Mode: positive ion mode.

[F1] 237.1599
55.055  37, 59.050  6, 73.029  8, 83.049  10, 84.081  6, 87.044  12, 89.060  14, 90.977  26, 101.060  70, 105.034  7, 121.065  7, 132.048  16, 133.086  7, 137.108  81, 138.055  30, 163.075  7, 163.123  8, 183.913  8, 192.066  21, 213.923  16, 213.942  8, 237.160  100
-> Composition C13H21N2O2+; not identified further. (p = 0.99). Retention time: 49 s.
Assigned peaks: 237.160 C13H21N2O2+ precursor; 163.123 C10H15N2+; 163.075 C10H11O2+; 138.055 C7H8NO2+; 137.108 C8H13N2+; 121.065 C8H9O+; 105.034 C7H5O+; 101.060 C5H9O2+; 87.044 C4H7O2+; 84.081 C5H10N+; 83.049 C5H7O+; 73.029 C3H5O2+; 59.050 C3H7O+; 55.055 C4H7+

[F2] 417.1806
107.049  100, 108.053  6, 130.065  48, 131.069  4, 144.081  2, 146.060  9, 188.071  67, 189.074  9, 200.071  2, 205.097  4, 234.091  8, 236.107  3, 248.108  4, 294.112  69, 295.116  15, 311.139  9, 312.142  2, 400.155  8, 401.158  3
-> Ion C25H25N2O4+, likely [M+H]+ of C25H24N2O4; structure open. (p = 0.99). Retention time: 194 s.
Assigned peaks: 400.155 C25H22NO4+; 311.139 C18H19N2O3+; 294.112 C18H16NO3+; 234.091 C16H12NO+; 188.071 C11H10NO2+; 146.060 C9H8NO+; 130.065 C9H8N+; 107.049 C7H7O+

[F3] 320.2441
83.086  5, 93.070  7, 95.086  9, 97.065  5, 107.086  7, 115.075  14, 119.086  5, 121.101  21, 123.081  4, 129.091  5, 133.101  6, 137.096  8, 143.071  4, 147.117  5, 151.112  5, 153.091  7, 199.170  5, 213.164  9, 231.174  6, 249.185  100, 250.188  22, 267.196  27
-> Ion C16H34NO5+, likely [M+NH4]+ of C16H30O5; structure open. (p = 0.97). Retention time: 237 s.
Assigned peaks: 267.196 C16H27O3+; 249.185 C16H25O2+; 231.174 C16H23O+; 199.170 C12H23O2+; 153.091 C9H13O2+; 151.112 C10H15O+; 147.117 C11H15+; 143.071 C7H11O3+; 137.096 C9H13O+; 133.101 C10H13+; 129.091 C7H13O2+; 123.081 C8H11O+; 121.101 C9H13+; 119.086 C9H11+; 115.075 C6H11O2+; 107.086 C8H11+; 97.065 C6H9O+; 95.086 C7H11+; 93.070 C7H9+; 83.086 C6H11+

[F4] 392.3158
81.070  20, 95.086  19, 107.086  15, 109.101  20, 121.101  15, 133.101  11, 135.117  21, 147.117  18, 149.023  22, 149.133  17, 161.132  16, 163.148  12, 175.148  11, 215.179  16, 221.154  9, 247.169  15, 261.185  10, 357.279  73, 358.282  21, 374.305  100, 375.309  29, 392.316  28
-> Composition C24H42NO3+; not identified further. Class: Steroids and steroid derivatives. (p = 1.00). Retention time: 234 s.
Assigned peaks: 392.316 C24H42NO3+ precursor; 374.305 C24H40NO2+; 357.279 C24H37O2+; 261.185 C17H25O2+; 247.169 C16H23O2+; 221.154 C14H21O2+; 215.179 C16H23+; 175.148 C13H19+; 163.148 C12H19+; 161.132 C12H17+; 149.133 C11H17+; 149.023 C8H5O3+; 147.117 C11H15+; 135.117 C10H15+; 133.101 C10H13+; 121.101 C9H13+; 109.101 C8H13+; 107.086 C8H11+; 95.086 C7H11+; 81.070 C6H9+

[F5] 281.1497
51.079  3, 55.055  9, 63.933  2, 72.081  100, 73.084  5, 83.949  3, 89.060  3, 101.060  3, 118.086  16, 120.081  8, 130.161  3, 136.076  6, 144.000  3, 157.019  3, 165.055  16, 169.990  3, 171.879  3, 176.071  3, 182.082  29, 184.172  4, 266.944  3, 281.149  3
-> Formula C14H20N2O4, ion [M+H]+. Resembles Val-Tyr (CC(C)C(N)C(=O)NC(Cc1ccc(O)cc1)C(=O)O) but not peak for peak; possibly an isomer. Class: Organic acids and derivatives / Carboxylic acids and derivatives. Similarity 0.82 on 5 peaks. Retention time: 72 s.
Assigned peaks: 281.149 C14H21N2O4+ precursor; 182.082 C9H12NO3+; 165.055 C9H9O3+; 136.076 C8H10NO+; 72.081 C4H10N+; 55.055 C4H7+

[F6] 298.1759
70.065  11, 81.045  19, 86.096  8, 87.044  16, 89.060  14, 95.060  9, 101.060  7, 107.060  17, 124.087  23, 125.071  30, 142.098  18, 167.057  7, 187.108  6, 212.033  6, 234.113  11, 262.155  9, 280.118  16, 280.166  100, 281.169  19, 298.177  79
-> Ion C14H24N3O4+, likely [M+H]+ of C14H23N3O4; structure open. Class: Fatty Acyls. (p = 0.92). Retention time: 46 s.
Assigned peaks: 298.177 C14H24N3O4+ precursor; 280.166 C14H22N3O3+; 262.155 C14H20N3O2+; 234.113 C13H16NO3+; 187.108 C8H15N2O3+; 142.098 C6H12N3O+; 125.071 C6H9N2O+; 124.087 C6H10N3+; 107.060 C6H7N2+; 101.060 C5H9O2+; 95.060 C5H7N2+; 87.044 C4H7O2+; 86.096 C5H12N+; 81.045 C4H5N2+; 70.065 C4H8N+
Candidates for C14H23N3O4 [M+H]+, with the chance of each: O=C(O)CCCCCCC(=O)NC(CO)Cc1cnc[nH]1 (in silico) (20%); other (80%)

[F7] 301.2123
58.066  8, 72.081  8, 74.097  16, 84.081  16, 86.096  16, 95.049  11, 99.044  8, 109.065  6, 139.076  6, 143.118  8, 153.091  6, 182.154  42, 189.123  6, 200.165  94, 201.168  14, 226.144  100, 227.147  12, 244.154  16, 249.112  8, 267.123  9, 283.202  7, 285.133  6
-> Ion C15H29N2O4+, likely [M+H]+ of C15H28N2O4; structure open. (p = 0.77). Retention time: 139 s.
Assigned peaks: 283.202 C15H27N2O3+; 244.154 C12H22NO4+; 226.144 C12H20NO3+; 200.165 C11H22NO2+; 189.123 C8H17N2O3+; 182.154 C11H20NO+; 153.091 C9H13O2+; 143.118 C7H15N2O+; 139.076 C8H11O2+; 109.065 C7H9O+; 99.044 C5H7O2+; 95.049 C6H7O+; 86.096 C5H12N+; 84.081 C5H10N+; 74.097 C4H12N+; 72.081 C4H10N+; 58.066 C3H8N+

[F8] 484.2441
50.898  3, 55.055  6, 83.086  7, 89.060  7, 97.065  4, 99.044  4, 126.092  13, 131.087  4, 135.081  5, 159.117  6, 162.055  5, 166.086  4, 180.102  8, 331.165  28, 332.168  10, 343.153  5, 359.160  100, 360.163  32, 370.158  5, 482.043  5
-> Composition C26H34N3O6+; not identified further. Class: Tetrapyrroles and derivatives. (p = 0.98). Retention time: 217 s.
Assigned peaks: 359.160 C19H23N2O5+; 331.165 C18H23N2O4+; 180.102 C10H14NO2+; 166.086 C9H12NO2+; 162.055 C9H8NO2+; 159.117 C12H15+; 135.081 C9H11O+; 126.092 C7H12NO+; 99.044 C5H7O2+; 83.086 C6H11+; 55.055 C4H7+

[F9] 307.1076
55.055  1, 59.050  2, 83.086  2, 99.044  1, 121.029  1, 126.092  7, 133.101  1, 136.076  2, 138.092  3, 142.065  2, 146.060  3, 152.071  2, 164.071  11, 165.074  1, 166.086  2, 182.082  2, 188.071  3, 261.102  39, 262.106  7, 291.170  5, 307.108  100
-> Best ion formula, uncertain: C18H15N2O3+. (p = 0.59). Retention time: 173 s.
Assigned peaks: 307.108 C18H15N2O3+ precursor; 261.102 C17H13N2O+; 188.071 C11H10NO2+; 164.071 C9H10NO2+; 152.071 C8H10NO2+; 146.060 C9H8NO+; 142.065 C10H8N+; 136.076 C8H10NO+; 59.050 C3H7O+

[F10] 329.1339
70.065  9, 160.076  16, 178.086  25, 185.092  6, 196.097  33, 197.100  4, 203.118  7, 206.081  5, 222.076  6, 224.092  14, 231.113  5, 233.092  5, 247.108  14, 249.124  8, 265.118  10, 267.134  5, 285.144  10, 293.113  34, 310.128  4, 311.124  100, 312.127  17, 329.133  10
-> Ion C14H21N2O7+, likely [M+H]+ of C14H20N2O7; structure open. (p = 0.96). Retention time: 34 s.
Assigned peaks: 329.133 C14H21N2O7+ precursor; 311.124 C14H19N2O6+; 293.113 C14H17N2O5+; 285.144 C13H21N2O5+; 267.134 C13H19N2O4+; 265.118 C13H17N2O4+; 249.124 C13H17N2O3+; 247.108 C13H15N2O3+; 233.092 C12H13N2O3+; 231.113 C13H15N2O2+; 224.092 C11H14NO4+; 222.076 C11H12NO4+; 206.081 C11H12NO3+; 203.118 C12H15N2O+; 196.097 C10H14NO3+; 185.092 C8H13N2O3+; 178.086 C10H12NO2+; 160.076 C10H10NO+; 70.065 C4H8N+

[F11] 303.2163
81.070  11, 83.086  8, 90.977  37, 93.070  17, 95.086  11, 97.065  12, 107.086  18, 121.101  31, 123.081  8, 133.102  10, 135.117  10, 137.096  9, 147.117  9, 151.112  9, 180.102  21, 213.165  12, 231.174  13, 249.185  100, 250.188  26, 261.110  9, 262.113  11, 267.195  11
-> Ion C16H31O5+, likely [M+H]+ of C16H30O5; structure open. Class: Fatty Acyls. (p = 0.97). Retention time: 236 s.
Assigned peaks: 267.195 C16H27O3+; 249.185 C16H25O2+; 231.174 C16H23O+; 213.165 C16H21+; 151.112 C10H15O+; 147.117 C11H15+; 137.096 C9H13O+; 135.117 C10H15+; 133.102 C10H13+; 123.081 C8H11O+; 121.101 C9H13+; 107.086 C8H11+; 97.065 C6H9O+; 95.086 C7H11+; 93.070 C7H9+; 83.086 C6H11+; 81.070 C6H9+

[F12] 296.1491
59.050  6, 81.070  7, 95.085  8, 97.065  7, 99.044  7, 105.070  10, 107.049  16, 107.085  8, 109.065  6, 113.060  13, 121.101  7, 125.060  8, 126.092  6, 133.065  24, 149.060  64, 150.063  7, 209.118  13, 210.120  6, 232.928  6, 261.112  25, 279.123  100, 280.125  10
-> Composition C15H22NO5+; not identified further. (p = 1.00). Retention time: 211 s.
Assigned peaks: 279.123 C15H19O5+; 261.112 C15H17O4+; 209.118 C12H17O3+; 149.060 C9H9O2+; 133.065 C9H9O+; 125.060 C7H9O2+; 121.101 C9H13+; 113.060 C6H9O2+; 109.065 C7H9O+; 107.085 C8H11+; 107.049 C7H7O+; 105.070 C8H9+; 99.044 C5H7O2+; 97.065 C6H9O+; 95.085 C7H11+; 81.070 C6H9+; 59.050 C3H7O+

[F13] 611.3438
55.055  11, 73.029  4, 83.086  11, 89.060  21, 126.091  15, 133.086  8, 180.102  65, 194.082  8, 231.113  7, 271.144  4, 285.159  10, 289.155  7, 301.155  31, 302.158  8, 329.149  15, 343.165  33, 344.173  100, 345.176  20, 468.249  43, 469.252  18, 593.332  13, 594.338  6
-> Ion C33H47N4O7+, likely [M+H]+ of C33H46N4O7; structure open. Class: Tetrapyrroles and derivatives. (p = 0.95). Retention time: 196 s.
Assigned peaks: 593.332 C33H45N4O6+; 468.249 C26H34N3O5+; 344.173 C19H24N2O4+•; 343.165 C19H23N2O4+; 329.149 C18H21N2O4+; 301.155 C17H21N2O3+; 289.155 C16H21N2O3+; 285.159 C17H21N2O2+; 271.144 C16H19N2O2+; 231.113 C13H15N2O2+; 194.082 C10H12NO3+; 180.102 C10H14NO2+; 126.091 C7H12NO+; 83.086 C6H11+; 73.029 C3H5O2+; 55.055 C4H7+

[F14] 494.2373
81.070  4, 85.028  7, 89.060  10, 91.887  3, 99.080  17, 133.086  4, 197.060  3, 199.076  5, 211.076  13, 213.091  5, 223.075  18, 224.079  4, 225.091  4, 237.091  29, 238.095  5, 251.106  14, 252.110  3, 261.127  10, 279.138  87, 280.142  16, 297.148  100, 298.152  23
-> Ion C25H36NO9+, likely [M+NH4]+ of C25H32O9; structure open. (p = 0.98). Retention time: 191 s.
Assigned peaks: 297.148 C19H21O3+; 261.127 C19H17O+; 251.106 C17H15O2+; 237.091 C16H13O2+; 225.091 C15H13O2+; 223.075 C15H11O2+; 213.091 C14H13O2+; 211.076 C14H11O2+; 199.076 C13H11O2+; 133.086 C6H13O3+; 99.080 C6H11O+; 89.060 C4H9O2+; 85.028 C4H5O2+

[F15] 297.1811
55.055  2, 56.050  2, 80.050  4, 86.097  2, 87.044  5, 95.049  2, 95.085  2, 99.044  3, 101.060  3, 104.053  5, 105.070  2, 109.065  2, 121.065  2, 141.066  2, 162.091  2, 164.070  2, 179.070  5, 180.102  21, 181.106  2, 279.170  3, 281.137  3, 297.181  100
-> Best ion formula, uncertain: C15H25N2O4+. (p = 0.82). Retention time: 143 s.
Assigned peaks: 297.181 C15H25N2O4+ precursor; 279.170 C15H23N2O3+; 180.102 C10H14NO2+; 179.070 C10H11O3+; 164.070 C9H10NO2+; 162.091 C10H12NO+; 141.066 C6H9N2O2+; 121.065 C8H9O+; 109.065 C7H9O+; 105.070 C8H9+; 101.060 C5H9O2+; 99.044 C5H7O2+; 95.085 C7H11+; 95.049 C6H7O+; 87.044 C4H7O2+; 86.097 C5H12N+; 80.050 C5H6N+; 56.050 C3H6N+; 55.055 C4H7+

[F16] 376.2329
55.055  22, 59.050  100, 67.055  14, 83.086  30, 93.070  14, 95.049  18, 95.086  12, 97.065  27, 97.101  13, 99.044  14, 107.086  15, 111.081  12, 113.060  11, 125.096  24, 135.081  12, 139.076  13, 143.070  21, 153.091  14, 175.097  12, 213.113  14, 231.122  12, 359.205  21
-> Ion C18H34NO7+, likely [M+NH4]+ of C18H30O7; structure open. (p = 0.94). Retention time: 208 s.
Assigned peaks: 231.122 C11H19O5+; 213.113 C11H17O4+; 175.097 C8H15O4+; 153.091 C9H13O2+; 143.070 C7H11O3+; 139.076 C8H11O2+; 135.081 C9H11O+; 125.096 C8H13O+; 113.060 C6H9O2+; 111.081 C7H11O+; 107.086 C8H11+; 99.044 C5H7O2+; 97.101 C7H13+; 97.065 C6H9O+; 95.086 C7H11+; 95.049 C6H7O+; 93.070 C7H9+; 83.086 C6H11+; 67.055 C5H7+; 59.050 C3H7O+; 55.055 C4H7+

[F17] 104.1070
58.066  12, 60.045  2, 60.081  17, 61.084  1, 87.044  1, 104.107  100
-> [M]+ of C5H14NO: Choline, C[N+](C)(C)CCO. Class: Organonitrogen compounds. (p = 0.92). Retention time: 15 s.
Assigned peaks: 104.107 C5H14NO+ precursor; 60.081 C3H10N+ protonated trimethylamine; 60.045 C2H6NO+; 58.066 C3H8N+ dimethyliminium
Candidates for C5H14NO [M]+, with the chance of each: Choline, C[N+](C)(C)CCO (92%); other (8%)

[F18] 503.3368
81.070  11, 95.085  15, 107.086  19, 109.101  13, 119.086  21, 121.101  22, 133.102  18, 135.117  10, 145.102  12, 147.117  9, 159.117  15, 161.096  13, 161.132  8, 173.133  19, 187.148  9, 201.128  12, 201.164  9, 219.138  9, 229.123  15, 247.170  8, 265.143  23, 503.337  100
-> Composition C30H47O6+; not identified further. Class: Prenol lipids. (p = 0.99). Retention time: 220 s.
Assigned peaks: 503.337 C30H47O6+ precursor; 265.143 C15H21O4+; 247.170 C16H23O2+; 229.123 C15H17O2+; 219.138 C14H19O2+; 201.164 C15H21+; 201.128 C14H17O+; 187.148 C14H19+; 173.133 C13H17+; 161.132 C12H17+; 161.096 C11H13O+; 159.117 C12H15+; 147.117 C11H15+; 145.102 C11H13+; 135.117 C10H15+; 133.102 C10H13+; 121.101 C9H13+; 119.086 C9H11+; 109.101 C8H13+; 107.086 C8H11+; 95.085 C7H11+; 81.070 C6H9+

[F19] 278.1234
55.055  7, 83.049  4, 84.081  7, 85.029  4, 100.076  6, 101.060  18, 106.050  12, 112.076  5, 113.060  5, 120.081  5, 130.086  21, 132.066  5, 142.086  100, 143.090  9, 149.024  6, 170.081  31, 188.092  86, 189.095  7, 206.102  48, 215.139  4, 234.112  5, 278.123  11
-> Ion C11H20NO7+, likely [M+H]+ of C11H19NO7; structure open. Class: Carboxylic acids and derivatives. (p = 0.99). Retention time: 35 s.
Assigned peaks: 278.123 C11H20NO7+ precursor; 206.102 C8H16NO5+; 188.092 C8H14NO4+; 170.081 C8H12NO3+; 149.024 C8H5O3+; 142.086 C7H12NO2+; 132.066 C5H10NO3+; 130.086 C6H12NO2+; 120.081 C8H10N+; 113.060 C6H9O2+; 112.076 C6H10NO+; 106.050 C3H8NO3+; 101.060 C5H9O2+; 100.076 C5H10NO+; 85.029 C4H5O2+; 84.081 C5H10N+; 83.049 C5H7O+; 55.055 C4H7+

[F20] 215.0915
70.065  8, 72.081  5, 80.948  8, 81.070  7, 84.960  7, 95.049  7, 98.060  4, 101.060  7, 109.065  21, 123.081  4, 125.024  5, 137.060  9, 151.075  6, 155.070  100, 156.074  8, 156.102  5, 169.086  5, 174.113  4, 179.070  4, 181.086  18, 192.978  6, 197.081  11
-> Ion C10H15O5+, likely [M+H]+ of C10H14O5; structure open. (p = 0.92). Retention time: 80 s.
Assigned peaks: 197.081 C10H13O4+; 169.086 C9H13O3+; 155.070 C8H11O3+; 151.075 C9H11O2+; 137.060 C8H9O2+; 125.024 C6H5O3+; 123.081 C8H11O+; 109.065 C7H9O+; 101.060 C5H9O2+; 95.049 C6H7O+; 81.070 C6H9+
